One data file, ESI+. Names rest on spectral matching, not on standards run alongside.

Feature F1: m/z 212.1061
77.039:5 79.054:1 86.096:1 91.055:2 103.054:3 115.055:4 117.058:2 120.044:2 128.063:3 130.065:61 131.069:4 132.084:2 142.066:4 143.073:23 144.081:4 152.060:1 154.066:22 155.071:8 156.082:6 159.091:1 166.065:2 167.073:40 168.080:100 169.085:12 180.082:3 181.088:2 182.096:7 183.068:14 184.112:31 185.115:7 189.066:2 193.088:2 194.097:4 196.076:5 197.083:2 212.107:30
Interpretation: Fragments: 184.112 C13H14N+, 168.080 C12H10N+, 154.066 C11H8N+, 130.065 C9H8N+. Ion C14H14NO+, likely [M+H]+ of C14H13NO; structure open. RT 7.2 min.

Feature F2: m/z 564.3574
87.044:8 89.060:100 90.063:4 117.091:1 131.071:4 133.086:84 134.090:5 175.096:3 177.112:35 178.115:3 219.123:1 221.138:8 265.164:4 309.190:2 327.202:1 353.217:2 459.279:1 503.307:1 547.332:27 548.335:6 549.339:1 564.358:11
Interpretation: The precursor loses H3N (ammonia) to 547.332. C24H50O13, seen as [M+NH4]+. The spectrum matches dodecaethylene glycol, O(CCO)CCOCCOCCOCCOCCOCCOCCOCCOCCOCCOCCO (MSI level 2). RT 7.2 min.

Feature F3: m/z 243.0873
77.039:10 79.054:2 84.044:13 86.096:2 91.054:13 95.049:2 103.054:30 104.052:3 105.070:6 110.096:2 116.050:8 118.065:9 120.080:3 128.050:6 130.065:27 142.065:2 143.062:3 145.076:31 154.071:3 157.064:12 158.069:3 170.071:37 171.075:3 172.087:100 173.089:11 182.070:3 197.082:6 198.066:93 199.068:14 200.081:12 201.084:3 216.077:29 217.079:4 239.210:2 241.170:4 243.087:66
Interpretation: Fragments: 216.077 C11H10N3O2+, 198.066 C11H8N3O+, 172.087 C10H10N3+, 170.071 C10H8N3+, 145.076 C9H9N2+, 103.054 C8H7+. Neutral formula C12H10N4O2 ([M+H]+); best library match lumichrome, SMILES Cc1cc2nc3nc(O)nc(O)c3nc2cc1C. (Organoheterocyclic compounds / Pteridines and derivatives). RT 7.4 min.

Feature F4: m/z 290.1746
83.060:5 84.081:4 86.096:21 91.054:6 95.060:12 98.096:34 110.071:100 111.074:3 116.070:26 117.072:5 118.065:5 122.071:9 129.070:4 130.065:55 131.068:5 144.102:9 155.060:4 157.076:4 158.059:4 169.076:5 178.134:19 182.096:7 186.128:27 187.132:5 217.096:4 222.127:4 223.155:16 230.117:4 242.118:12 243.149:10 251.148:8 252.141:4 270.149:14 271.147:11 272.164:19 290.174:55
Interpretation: Fragments: 186.128 C13H16N+, 130.065 C9H8N+, 116.070 C5H10NO2+, 98.096 C6H12N+. Tentative composition C17H24NO3+. RT 7.4 min.

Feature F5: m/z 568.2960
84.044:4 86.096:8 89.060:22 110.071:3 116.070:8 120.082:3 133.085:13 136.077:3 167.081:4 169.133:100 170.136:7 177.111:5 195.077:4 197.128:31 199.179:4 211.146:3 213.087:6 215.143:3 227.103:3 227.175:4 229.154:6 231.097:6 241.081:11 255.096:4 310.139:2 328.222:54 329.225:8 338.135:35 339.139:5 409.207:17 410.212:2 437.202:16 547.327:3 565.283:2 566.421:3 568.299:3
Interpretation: Fragment formulas: 338.135 C15H20N3O6+, 328.222 C16H30N3O4+, 197.128 C10H17N2O2+, 169.133 C9H17N2O+. Ion C26H42N5O9+, likely [M+H]+ of C26H41N5O9; structure open. Likely class: Polypeptides. RT 7.5 min.
Ranked candidates for C26H41N5O9 [M+H]+: CC(C)CC(NC(=O)C(NC(=O)C1CCCN1C(=O)C(CCC(=O)O)NC(=O)C1CCC(=O)N1)C(C)C)C(=O)O (in silico) (8%); CCC(C)C(NC(=O)C(NC(=O)C1CCCN1C(=O)C(CCC(=O)O)NC(=O)C1CCC(=O)N1)C(C)C)C(=O)O (in silico) (3%); not listed (89%)

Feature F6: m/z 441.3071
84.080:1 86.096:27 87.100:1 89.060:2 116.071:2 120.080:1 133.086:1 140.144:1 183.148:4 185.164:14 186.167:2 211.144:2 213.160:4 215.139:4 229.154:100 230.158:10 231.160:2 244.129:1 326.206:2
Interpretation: Fragments: 229.154 C11H21N2O3+, 185.164 C10H21N2O+, 86.096 C5H12N+. Ion C22H41N4O5+, likely [M+H]+ of C22H40N4O5; structure open. RT 7.6 min.
Ranked candidates for C22H40N4O5 [M+H]+: CCC(C)C(NC(=O)C1CCCN1C(=O)C(NC(=O)C(N)CC(C)C)C(C)C)C(=O)O (in silico) (4%); CC(C)CC(N)C(=O)NC(C(=O)N1CCCC1C(=O)NC(CC(C)C)C(=O)O)C(C)C (in silico) (3%); CCC(C)C(N)C(=O)NC(C(=O)N1CCCC1C(=O)NC(C(=O)O)C(C)CC)C(C)C (in silico) (3%); not listed (90%)

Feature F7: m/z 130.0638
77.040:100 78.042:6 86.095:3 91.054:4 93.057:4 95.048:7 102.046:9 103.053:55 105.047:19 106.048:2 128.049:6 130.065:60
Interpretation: Peaks explained: 103.053 C8H7+, 91.054 C7H7+, 77.040 C6H5+. Ion formula C9H8N+; adduct and structure open. RT 7.7 min.

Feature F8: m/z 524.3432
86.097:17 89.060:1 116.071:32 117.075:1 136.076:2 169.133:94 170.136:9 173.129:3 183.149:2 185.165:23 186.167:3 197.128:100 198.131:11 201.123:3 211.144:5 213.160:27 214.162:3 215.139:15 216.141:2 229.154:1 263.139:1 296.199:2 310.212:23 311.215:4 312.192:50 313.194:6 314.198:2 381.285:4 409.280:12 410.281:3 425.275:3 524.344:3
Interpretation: Fragment formulas: 312.192 C15H26N3O4+, 197.128 C10H17N2O2+, 169.133 C9H17N2O+, 116.071 C5H10NO2+. Ion C26H46N5O6+, likely [M+H]+ of C26H45N5O6; structure open. RT 7.7 min.
Ranked candidates for C26H45N5O6 [M+H]+: CC(C)CC(NC(=O)C(N)C(C)C)C(=O)N1CCCC1C(=O)NC(C(=O)N1CCCC1C(=O)O)C(C)C (45%); CCC(C)C(NC(=O)C(N)C(C)C)C(=O)N1CCCC1C(=O)NC(C(=O)N1CCCC1C(=O)O)C(C)C (in silico) (5%); not listed (50%)

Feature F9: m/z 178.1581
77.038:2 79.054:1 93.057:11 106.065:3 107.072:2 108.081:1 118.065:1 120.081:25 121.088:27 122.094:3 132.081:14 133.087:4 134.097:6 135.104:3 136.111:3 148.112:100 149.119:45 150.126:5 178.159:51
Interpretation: Main product ions: 148.112 C10H14N+, 120.081 C8H10N+. Ion formula C12H20N+; adduct and structure open. Likely class: Pyridines and derivatives. RT 7.8 min.

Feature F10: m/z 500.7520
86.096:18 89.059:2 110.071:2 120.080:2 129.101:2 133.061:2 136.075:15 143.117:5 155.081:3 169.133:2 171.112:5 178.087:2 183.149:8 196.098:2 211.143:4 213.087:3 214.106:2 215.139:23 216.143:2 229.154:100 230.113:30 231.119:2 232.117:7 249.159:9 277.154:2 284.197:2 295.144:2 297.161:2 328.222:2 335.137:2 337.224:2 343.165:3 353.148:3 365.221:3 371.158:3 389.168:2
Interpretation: No annotation. RT 7.8 min.

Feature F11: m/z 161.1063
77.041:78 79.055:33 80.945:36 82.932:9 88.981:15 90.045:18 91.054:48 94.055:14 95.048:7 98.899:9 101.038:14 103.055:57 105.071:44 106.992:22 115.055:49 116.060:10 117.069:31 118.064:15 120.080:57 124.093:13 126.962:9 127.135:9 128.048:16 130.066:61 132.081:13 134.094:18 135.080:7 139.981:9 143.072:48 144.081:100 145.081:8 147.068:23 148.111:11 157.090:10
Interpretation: Main product ions: 130.066 C9H8N+, 120.080 C8H10N+, 115.055 C9H7+, 105.071 C8H9+, 103.055 C8H7+, 91.054 C7H7+. Ion formula C10H13N2+; adduct and structure open. RT 7.9 min.

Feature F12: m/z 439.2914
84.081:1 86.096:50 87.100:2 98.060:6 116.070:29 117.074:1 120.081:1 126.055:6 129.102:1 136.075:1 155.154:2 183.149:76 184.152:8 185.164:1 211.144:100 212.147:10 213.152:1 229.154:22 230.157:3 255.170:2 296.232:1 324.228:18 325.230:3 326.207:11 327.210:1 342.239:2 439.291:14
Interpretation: Main product ions: 211.144 C11H19N2O2+, 183.149 C10H19N2O+, 86.096 C5H12N+. Ion C22H39N4O5+, likely [M+H]+ of C22H38N4O5; structure open. Likely class: Polypeptides. RT 7.9 min.
Ranked candidates for C22H38N4O5 [M+H]+: CC(C)CC(N)C(=O)N1CCCC1C(=O)NC(CC(C)C)C(=O)N1CCCC1C(=O)O (in silico) (7%); CCC(C)C(N)C(=O)N1CCCC1C(=O)NC(CC(C)C)C(=O)N1CCCC1C(=O)O (in silico) (4%); CCC(C)C(NC(=O)C1CCCN1C(=O)C(N)CC(C)C)C(=O)N1CCCC1C(=O)O (in silico) (3%); not listed (86%)

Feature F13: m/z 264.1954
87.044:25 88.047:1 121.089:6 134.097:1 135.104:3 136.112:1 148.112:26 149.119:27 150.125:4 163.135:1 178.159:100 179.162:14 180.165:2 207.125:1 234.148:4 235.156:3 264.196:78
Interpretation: Fragments: 234.148 C14H20NO2+, 178.159 C12H20N+, 148.112 C10H14N+, 87.044 C4H7O2+. Ion formula C16H26NO2+; adduct and structure open. RT 8.1 min.

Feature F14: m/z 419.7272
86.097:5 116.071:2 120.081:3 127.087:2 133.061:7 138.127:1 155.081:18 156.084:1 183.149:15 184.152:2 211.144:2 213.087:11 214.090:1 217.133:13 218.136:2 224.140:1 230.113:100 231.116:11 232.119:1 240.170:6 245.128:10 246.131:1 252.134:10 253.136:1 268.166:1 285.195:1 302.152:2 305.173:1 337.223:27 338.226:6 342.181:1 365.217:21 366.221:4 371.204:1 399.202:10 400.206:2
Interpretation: No confident match or formula. RT 8.2 min.

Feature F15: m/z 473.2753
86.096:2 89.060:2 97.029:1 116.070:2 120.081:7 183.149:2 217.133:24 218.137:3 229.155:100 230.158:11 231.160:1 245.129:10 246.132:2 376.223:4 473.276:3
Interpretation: Ion C25H37N4O5+, likely [M+H]+ of C25H36N4O5; structure open. Likely class: Polypeptides. RT 8.7 min.
Ranked candidates for C25H36N4O5 [M+H]+: CCC(C)C(NC(=O)C1CCCN1C(=O)C(Cc1ccccc1)NC(=O)C1CCCN1)C(=O)O (in silico) (19%); CC(C)CC(NC(=O)C1CCCN1C(=O)C(Cc1ccccc1)NC(=O)C1CCCN1)C(=O)O (in silico) (3%); not listed (78%)

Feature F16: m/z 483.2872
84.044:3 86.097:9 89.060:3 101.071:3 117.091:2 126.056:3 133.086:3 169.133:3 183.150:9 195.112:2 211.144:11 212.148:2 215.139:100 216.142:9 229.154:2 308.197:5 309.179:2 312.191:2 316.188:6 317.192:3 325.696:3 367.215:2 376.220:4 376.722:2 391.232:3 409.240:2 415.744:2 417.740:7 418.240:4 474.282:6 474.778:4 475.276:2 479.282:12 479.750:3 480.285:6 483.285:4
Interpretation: Not annotated. RT 8.9 min.

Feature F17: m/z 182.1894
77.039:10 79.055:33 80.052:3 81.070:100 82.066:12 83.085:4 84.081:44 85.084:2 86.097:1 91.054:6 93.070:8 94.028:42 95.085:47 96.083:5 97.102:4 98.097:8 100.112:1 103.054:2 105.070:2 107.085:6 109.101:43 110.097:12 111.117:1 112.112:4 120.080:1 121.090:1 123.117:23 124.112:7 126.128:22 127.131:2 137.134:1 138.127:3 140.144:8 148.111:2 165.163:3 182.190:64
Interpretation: Assigned ions: 123.117 C9H15+, 109.101 C8H13+, 95.085 C7H11+, 84.081 C5H10N+, 81.070 C6H9+, 79.055 C6H7+. Ion C12H24N+, likely [M+H]+ of C12H23N; structure open. RT 9.3 min.

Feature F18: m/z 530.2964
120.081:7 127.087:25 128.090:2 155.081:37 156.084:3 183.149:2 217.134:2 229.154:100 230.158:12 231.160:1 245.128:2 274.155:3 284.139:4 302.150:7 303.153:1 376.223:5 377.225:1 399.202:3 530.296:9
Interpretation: Peaks explained: 302.150 C16H20N3O3+, 229.154 C11H21N2O3+, 155.081 C7H11N2O2+, 127.087 C6H11N2O+, 120.081 C8H10N+. Ion C27H40N5O6+, likely [M+H]+ of C27H39N5O6; structure open. Likely class: Polypeptides. RT 9.4 min.
Ranked candidates for C27H39N5O6 [M+H]+: CCC(C)C(NC(=O)C1CCCN1C(=O)C(Cc1ccccc1)NC(=O)C1CCCN1C(=O)CN)C(=O)O (49%); CC(C)CC(NC(=O)C1CCCN1C(=O)C(Cc1ccccc1)NC(=O)C1CCCN1C(=O)CN)C(=O)O (21%); not listed (30%)

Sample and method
Species: Xenorhabdus eapokensis
Mass spectrometer: impact
Preparation in this study: Culture with XAD-16 resin extracted with n-butanol, dried, taken up in methanol, 1:10 dilution; UltiMate 3000 UPLC with Impact II qTOF, positive ESI, MeCN/0.1% formic acid gradient, MS/MS.
Sample: material: bacterial culture extract; method: UPLC-ESI-qTOF Impact II, positive mode; extract: n-butanol extract of XAD-16 resin
Title: Xenorhabdus eapokensis
Repository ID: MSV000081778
